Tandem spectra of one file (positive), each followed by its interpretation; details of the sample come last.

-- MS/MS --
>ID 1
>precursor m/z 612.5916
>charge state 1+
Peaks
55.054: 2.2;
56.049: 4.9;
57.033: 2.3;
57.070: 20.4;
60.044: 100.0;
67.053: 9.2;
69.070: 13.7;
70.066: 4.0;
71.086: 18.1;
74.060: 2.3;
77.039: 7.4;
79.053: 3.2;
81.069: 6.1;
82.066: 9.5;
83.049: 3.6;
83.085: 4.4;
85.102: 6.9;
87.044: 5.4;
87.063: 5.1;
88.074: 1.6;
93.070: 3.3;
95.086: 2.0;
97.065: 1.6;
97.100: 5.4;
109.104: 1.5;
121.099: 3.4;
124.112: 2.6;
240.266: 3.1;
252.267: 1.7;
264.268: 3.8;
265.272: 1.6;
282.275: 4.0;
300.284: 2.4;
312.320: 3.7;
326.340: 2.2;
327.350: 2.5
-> [M+H]+ of Cer 38:0;O3, C38H77NO4. Confidence 0.94. It comes off at 13.5 min.
Fragment ions: 56.049: C3H6N+ | 57.070: C4H9+ | 60.044: C2H6NO+ | 69.070: C5H9+ | 70.066: C4H8N+ | 71.086: C5H11+ | 77.039: C6H5+ | 81.069: C6H9+ | 82.066: C5H8N+ | 83.085: C6H11+ | 85.102: C6H13+ | 87.044: C4H7O2+ | 97.100: C7H13+

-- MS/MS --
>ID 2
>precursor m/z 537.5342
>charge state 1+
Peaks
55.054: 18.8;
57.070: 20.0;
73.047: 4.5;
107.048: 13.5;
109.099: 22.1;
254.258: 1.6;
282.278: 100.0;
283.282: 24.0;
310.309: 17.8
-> C34H69N2O2+; most likely C34H68N2O2 as [M+H]+. No structure assigned. Confidence 0.93. It comes off at 13.3 min.
Fragment ions: 55.054: C4H7+ | 57.070: C4H9+ | 107.048: C7H7O+ | 282.278: C18H36NO+ | 310.309: C20H40NO+
Chance of each structure for C34H68N2O2 [M+H]+: N-[2-(hexadecanoylamino)ethyl]hexadecanamide, CCCCCCCCCCCCCCCC(=O)NCCNC(=O)CCCCCCCCCCCCCCC: 0.50 | not listed: 0.50

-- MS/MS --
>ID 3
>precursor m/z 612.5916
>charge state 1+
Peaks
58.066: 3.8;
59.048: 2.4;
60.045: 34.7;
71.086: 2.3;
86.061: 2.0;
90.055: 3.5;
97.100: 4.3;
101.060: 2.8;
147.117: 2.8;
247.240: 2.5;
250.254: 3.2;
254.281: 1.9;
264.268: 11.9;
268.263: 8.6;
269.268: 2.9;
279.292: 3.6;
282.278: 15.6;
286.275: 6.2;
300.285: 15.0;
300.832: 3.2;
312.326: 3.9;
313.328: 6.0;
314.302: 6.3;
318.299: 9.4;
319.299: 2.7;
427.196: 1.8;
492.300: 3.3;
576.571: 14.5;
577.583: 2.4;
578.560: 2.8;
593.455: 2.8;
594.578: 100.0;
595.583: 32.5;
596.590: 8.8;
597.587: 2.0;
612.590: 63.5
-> C38H78NO4+; most likely C38H77NO4 as [M+H]+. No structure assigned. Class: Sphingolipids. Confidence 0.96. It comes off at 13.6 min.
Fragment ions: 60.045: C2H6NO+ | 97.100: C7H13+ | 264.268: C18H34N+ | 268.263: C17H34NO+ | 282.278: C18H36NO+ | 286.275: C17H36NO2+ | 318.299: C18H40NO3+ | 576.571: C38H74NO2+ | 594.578: C38H76NO3+ | 612.590: precursor

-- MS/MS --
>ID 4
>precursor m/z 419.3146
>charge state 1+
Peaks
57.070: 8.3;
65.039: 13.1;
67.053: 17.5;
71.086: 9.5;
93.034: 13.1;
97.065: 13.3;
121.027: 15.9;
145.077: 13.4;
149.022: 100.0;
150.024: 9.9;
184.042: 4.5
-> Formula C26H42O4, ion [M+H]+. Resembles Diisononyl phthalate (CC(C)CCCCCCOC(=O)c1ccccc1C(=O)OCCCCCCC(C)C) but not peak for peak; possibly an isomer. It comes off at 13.4 min.
Fragment ions: 57.070: C4H9+ | 65.039: C5H5+ | 71.086: C5H11+ | 93.034: C6H5O+ | 149.022: C8H5O3+

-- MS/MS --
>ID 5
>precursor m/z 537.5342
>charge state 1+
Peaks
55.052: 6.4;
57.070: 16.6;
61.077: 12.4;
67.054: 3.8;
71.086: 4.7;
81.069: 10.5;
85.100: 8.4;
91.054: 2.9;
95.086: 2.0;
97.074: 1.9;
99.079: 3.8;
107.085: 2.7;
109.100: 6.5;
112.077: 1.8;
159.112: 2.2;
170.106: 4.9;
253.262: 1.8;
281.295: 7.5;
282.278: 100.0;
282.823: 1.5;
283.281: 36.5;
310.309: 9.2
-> C34H69N2O2+; most likely C34H68N2O2 as [M+H]+. No structure assigned. Confidence 0.95. It comes off at 13.0 min.
Fragment ions: 57.070: C4H9+ | 61.077: C2H9N2+ | 71.086: C5H11+ | 81.069: C6H9+ | 281.295: C18H37N2+ | 282.278: C18H36NO+ | 310.309: C20H40NO+
Chance of each structure for C34H68N2O2 [M+H]+: N-[2-(hexadecanoylamino)ethyl]hexadecanamide, CCCCCCCCCCCCCCCC(=O)NCCNC(=O)CCCCCCCCCCCCCCC: 0.50 | not listed: 0.50

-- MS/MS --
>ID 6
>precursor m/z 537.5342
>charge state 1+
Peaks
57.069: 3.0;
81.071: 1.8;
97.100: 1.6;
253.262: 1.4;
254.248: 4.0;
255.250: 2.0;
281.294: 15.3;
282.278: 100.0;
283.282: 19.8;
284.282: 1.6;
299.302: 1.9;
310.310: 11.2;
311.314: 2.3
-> C34H69N2O2+; most likely C34H68N2O2 as [M+H]+. No structure assigned. Confidence 0.98. It comes off at 12.9 min.
Fragment ions: 254.248: C16H32NO+ | 281.294: C18H37N2+ | 282.278: C18H36NO+ | 310.310: C20H40NO+
Chance of each structure for C34H68N2O2 [M+H]+: N-[2-(hexadecanoylamino)ethyl]hexadecanamide, CCCCCCCCCCCCCCCC(=O)NCCNC(=O)CCCCCCCCCCCCCCC: 0.50 | not listed: 0.50

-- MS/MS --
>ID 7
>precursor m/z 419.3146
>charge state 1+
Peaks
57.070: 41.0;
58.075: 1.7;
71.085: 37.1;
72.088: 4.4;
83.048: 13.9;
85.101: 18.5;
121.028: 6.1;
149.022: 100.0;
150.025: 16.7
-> Putatively Diisononyl phthalate (C26H42O4, [M+H]+): CC(C)CCCCCCOC(=O)c1ccccc1C(=O)OCCCCCCC(C)C No standard was run, so an isomer is possible. (Benzenoids / Benzene and substituted derivatives). It comes off at 13.5 min.
Fragment ions: 57.070: C4H9+ | 71.085: C5H11+ | 85.101: C6H13+ | 121.028: C7H5O2+ | 149.022: C8H5O3+

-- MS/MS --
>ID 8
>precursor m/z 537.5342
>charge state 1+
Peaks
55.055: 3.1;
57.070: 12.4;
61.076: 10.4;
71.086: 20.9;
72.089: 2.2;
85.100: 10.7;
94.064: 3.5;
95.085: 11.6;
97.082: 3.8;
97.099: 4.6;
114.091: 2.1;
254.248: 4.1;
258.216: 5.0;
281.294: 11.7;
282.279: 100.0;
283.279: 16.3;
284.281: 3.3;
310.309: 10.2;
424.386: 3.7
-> C34H69N2O2+; most likely C34H68N2O2 as [M+H]+. No structure assigned. Confidence 0.95. It comes off at 13.0 min.
Fragment ions: 57.070: C4H9+ | 61.076: C2H9N2+ | 71.086: C5H11+ | 95.085: C7H11+ | 254.248: C16H32NO+ | 281.294: C18H37N2+ | 282.279: C18H36NO+ | 310.309: C20H40NO+
Chance of each structure for C34H68N2O2 [M+H]+: N-[2-(hexadecanoylamino)ethyl]hexadecanamide, CCCCCCCCCCCCCCCC(=O)NCCNC(=O)CCCCCCCCCCCCCCC: 0.50 | not listed: 0.50

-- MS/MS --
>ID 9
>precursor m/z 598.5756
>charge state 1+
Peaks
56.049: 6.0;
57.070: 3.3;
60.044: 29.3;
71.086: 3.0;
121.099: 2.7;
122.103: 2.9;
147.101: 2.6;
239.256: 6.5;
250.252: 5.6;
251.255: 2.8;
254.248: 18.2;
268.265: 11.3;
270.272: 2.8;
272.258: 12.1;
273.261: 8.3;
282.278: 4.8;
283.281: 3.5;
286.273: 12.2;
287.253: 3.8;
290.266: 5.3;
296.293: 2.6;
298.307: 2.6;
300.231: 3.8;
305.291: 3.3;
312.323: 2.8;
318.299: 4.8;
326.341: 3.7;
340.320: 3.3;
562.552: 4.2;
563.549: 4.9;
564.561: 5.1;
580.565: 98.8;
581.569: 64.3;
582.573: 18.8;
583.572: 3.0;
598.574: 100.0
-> C37H76NO4+; most likely C37H75NO4 as [M+H]+. No structure assigned. Class: Sphingolipids. Confidence 0.95. It comes off at 12.9 min.
Fragment ions: 56.049: C3H6N+ | 60.044: C2H6NO+ | 250.252: C17H32N+ | 254.248: C16H32NO+ | 268.265: C17H34NO+ | 272.258: C16H34NO2+ | 282.278: C18H36NO+ | 286.273: C17H36NO2+ | 318.299: C18H40NO3+ | 580.565: C37H74NO3+ | 598.574: precursor

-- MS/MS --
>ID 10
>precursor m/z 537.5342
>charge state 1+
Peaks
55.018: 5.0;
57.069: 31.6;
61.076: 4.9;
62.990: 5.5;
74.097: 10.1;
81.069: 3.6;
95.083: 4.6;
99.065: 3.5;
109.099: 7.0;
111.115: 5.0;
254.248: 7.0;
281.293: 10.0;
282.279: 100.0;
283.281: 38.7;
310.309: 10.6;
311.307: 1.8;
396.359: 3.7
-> C34H69N2O2+; most likely C34H68N2O2 as [M+H]+. No structure assigned. Confidence 0.95. It comes off at 13.1 min.
Fragment ions: 55.018: C3H3O+ | 57.069: C4H9+ | 61.076: C2H9N2+ | 74.097: C4H12N+ | 254.248: C16H32NO+ | 282.279: C18H36NO+ | 310.309: C20H40NO+
Chance of each structure for C34H68N2O2 [M+H]+: N-[2-(hexadecanoylamino)ethyl]hexadecanamide, CCCCCCCCCCCCCCCC(=O)NCCNC(=O)CCCCCCCCCCCCCCC: 0.50 | not listed: 0.50

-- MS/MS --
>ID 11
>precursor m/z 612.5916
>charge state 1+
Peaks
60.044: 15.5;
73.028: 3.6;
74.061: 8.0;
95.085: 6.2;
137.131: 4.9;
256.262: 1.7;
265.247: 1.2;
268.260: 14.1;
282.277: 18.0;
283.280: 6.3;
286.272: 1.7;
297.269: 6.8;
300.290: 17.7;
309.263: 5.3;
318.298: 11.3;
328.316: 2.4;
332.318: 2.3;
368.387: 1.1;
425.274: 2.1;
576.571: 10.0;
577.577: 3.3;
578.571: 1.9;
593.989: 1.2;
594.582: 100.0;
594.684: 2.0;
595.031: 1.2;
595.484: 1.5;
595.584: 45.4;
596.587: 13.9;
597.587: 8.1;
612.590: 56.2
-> C38H78NO4+; most likely C38H77NO4 as [M+H]+. No structure assigned. Class: Sphingolipids. Confidence 0.97. It comes off at 13.5 min.
Fragment ions: 60.044: C2H6NO+ | 74.061: C3H8NO+ | 95.085: C7H11+ | 282.277: C18H36NO+ | 300.290: C18H38NO2+ | 576.571: C38H74NO2+ | 594.582: C38H76NO3+ | 612.590: precursor

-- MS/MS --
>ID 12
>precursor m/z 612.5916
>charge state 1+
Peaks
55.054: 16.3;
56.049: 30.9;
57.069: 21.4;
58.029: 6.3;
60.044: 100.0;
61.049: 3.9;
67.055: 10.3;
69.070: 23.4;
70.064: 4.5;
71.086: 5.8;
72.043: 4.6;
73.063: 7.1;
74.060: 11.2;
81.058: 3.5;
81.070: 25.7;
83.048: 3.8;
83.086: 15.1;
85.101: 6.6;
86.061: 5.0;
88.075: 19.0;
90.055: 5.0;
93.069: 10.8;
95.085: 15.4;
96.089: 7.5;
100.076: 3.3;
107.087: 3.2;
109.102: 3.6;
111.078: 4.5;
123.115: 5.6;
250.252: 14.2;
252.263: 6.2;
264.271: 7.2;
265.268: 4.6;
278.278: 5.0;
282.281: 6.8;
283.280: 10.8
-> [M+H]+ of Cer 38:0;O3, C38H77NO4. Confidence 0.92. It comes off at 13.6 min.
Fragment ions: 55.054: C4H7+ | 56.049: C3H6N+ | 57.069: C4H9+ | 58.029: C2H4NO+ | 60.044: C2H6NO+ | 67.055: C5H7+ | 69.070: C5H9+ | 71.086: C5H11+ | 74.060: C3H8NO+ | 81.070: C6H9+ | 83.086: C6H11+ | 85.101: C6H13+ | 86.061: C4H8NO+ | 88.075: C4H10NO+ | 90.055: C3H8NO2+ | 95.085: C7H11+ | 250.252: C17H32N+

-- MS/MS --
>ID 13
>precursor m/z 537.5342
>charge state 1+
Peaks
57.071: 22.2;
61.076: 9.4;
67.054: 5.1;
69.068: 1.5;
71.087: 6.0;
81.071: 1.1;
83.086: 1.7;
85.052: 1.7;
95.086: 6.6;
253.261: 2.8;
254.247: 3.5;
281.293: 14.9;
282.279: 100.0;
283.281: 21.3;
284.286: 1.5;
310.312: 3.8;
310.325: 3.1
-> C34H69N2O2+; most likely C34H68N2O2 as [M+H]+. No structure assigned. Confidence 0.98. It comes off at 12.9 min.
Fragment ions: 57.071: C4H9+ | 61.076: C2H9N2+ | 67.054: C5H7+ | 95.086: C7H11+ | 282.279: C18H36NO+
Chance of each structure for C34H68N2O2 [M+H]+: N-[2-(hexadecanoylamino)ethyl]hexadecanamide, CCCCCCCCCCCCCCCC(=O)NCCNC(=O)CCCCCCCCCCCCCCC: 0.50 | not listed: 0.50

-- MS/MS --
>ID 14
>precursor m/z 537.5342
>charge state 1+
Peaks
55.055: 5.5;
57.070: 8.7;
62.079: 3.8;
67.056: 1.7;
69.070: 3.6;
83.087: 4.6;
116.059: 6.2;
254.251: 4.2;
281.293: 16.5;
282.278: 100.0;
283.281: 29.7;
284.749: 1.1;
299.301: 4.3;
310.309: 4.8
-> C34H69N2O2+; most likely C34H68N2O2 as [M+H]+. No structure assigned. Confidence 0.97. It comes off at 13.1 min.
Fragment ions: 55.055: C4H7+ | 57.070: C4H9+ | 281.293: C18H37N2+ | 282.278: C18H36NO+ | 310.309: C20H40NO+
Chance of each structure for C34H68N2O2 [M+H]+: N-[2-(hexadecanoylamino)ethyl]hexadecanamide, CCCCCCCCCCCCCCCC(=O)NCCNC(=O)CCCCCCCCCCCCCCC: 0.50 | not listed: 0.50

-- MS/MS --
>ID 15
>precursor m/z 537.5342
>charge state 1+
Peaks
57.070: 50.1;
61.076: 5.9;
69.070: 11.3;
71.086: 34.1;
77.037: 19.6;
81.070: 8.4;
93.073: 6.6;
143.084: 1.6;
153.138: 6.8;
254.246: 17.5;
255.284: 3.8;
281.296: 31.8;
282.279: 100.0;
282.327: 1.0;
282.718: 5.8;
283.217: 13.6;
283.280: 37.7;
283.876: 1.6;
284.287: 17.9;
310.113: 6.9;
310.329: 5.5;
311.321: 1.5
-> C34H69N2O2+; most likely C34H68N2O2 as [M+H]+. No structure assigned. Confidence 0.93. It comes off at 13.1 min.
Fragment ions: 57.070: C4H9+ | 61.076: C2H9N2+ | 69.070: C5H9+ | 71.086: C5H11+ | 81.070: C6H9+ | 153.138: C9H17N2+ | 254.246: C16H32NO+ | 281.296: C18H37N2+ | 282.279: C18H36NO+
Chance of each structure for C34H68N2O2 [M+H]+: N-[2-(hexadecanoylamino)ethyl]hexadecanamide, CCCCCCCCCCCCCCCC(=O)NCCNC(=O)CCCCCCCCCCCCCCC: 0.50 | not listed: 0.50

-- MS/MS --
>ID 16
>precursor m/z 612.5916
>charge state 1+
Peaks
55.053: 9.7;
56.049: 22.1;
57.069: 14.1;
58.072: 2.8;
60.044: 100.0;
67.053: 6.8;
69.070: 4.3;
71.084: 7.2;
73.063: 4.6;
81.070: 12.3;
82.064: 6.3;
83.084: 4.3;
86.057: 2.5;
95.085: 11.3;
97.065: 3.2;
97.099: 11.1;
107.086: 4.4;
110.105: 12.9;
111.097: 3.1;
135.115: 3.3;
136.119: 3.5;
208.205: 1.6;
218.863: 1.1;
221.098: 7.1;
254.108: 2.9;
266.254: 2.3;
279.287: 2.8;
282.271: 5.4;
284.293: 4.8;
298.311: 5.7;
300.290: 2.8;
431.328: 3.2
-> [M+H]+ of Cer 38:0;O3, C38H77NO4. Confidence 0.92. It comes off at 13.5 min.
Fragment ions: 56.049: C3H6N+ | 57.069: C4H9+ | 60.044: C2H6NO+ | 67.053: C5H7+ | 69.070: C5H9+ | 81.070: C6H9+ | 95.085: C7H11+ | 107.086: C8H11+ | 284.293: C18H38NO+ | 298.311: C19H40NO+

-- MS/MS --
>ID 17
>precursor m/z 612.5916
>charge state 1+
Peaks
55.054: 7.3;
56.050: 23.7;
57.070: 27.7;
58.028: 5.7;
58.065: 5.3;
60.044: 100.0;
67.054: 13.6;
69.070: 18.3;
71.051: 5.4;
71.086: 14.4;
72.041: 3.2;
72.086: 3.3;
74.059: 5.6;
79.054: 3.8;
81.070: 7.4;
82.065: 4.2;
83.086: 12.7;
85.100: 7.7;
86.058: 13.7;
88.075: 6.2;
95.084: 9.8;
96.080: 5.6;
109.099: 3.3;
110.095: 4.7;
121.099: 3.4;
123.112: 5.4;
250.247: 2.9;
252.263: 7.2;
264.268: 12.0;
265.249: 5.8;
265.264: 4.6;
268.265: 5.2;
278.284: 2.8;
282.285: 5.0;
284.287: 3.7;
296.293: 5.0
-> [M+H]+ of Cer 38:0;O3, C38H77NO4. Confidence 0.94. It comes off at 13.6 min.
Fragment ions: 55.054: C4H7+ | 56.050: C3H6N+ | 57.070: C4H9+ | 58.065: C3H8N+ | 60.044: C2H6NO+ | 67.054: C5H7+ | 69.070: C5H9+ | 71.086: C5H11+ | 74.059: C3H8NO+ | 81.070: C6H9+ | 82.065: C5H8N+ | 83.086: C6H11+ | 88.075: C4H10NO+ | 96.080: C6H10N+ | 264.268: C18H34N+ | 268.265: C17H34NO+ | 296.293: C19H38NO+

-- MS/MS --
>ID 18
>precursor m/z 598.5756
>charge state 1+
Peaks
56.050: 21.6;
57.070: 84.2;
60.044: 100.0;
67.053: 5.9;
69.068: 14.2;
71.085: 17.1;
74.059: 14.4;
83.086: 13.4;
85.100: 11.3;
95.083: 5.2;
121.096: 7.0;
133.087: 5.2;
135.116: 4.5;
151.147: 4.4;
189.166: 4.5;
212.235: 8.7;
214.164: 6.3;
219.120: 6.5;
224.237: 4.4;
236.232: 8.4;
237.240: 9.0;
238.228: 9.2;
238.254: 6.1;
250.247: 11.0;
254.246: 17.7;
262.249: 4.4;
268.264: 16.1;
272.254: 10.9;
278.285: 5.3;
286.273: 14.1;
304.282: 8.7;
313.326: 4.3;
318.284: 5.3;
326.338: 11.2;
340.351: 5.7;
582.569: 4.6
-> Tentative composition C37H76NO4+. Confidence 0.57. It comes off at 13.1 min.
Fragment ions: 56.050: C3H6N+ | 57.070: C4H9+ | 60.044: C2H6NO+ | 71.085: C5H11+ | 74.059: C3H8NO+ | 83.086: C6H11+ | 85.100: C6H13+ | 151.147: C11H19+ | 224.237: C15H30N+ | 238.254: C16H32N+ | 268.264: C17H34NO+ | 278.285: C19H36N+ | 286.273: C17H36NO2+

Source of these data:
Sample origin: Tunicata
Mass spectrometer: 6545 Q-TOF LC/MS
Study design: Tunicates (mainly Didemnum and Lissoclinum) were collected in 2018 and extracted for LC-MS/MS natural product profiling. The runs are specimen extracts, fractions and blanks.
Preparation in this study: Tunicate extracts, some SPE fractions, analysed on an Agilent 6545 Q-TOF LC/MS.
Method: Agilent 6545 Q-TOF LC/MS
Material: tunicate
Project: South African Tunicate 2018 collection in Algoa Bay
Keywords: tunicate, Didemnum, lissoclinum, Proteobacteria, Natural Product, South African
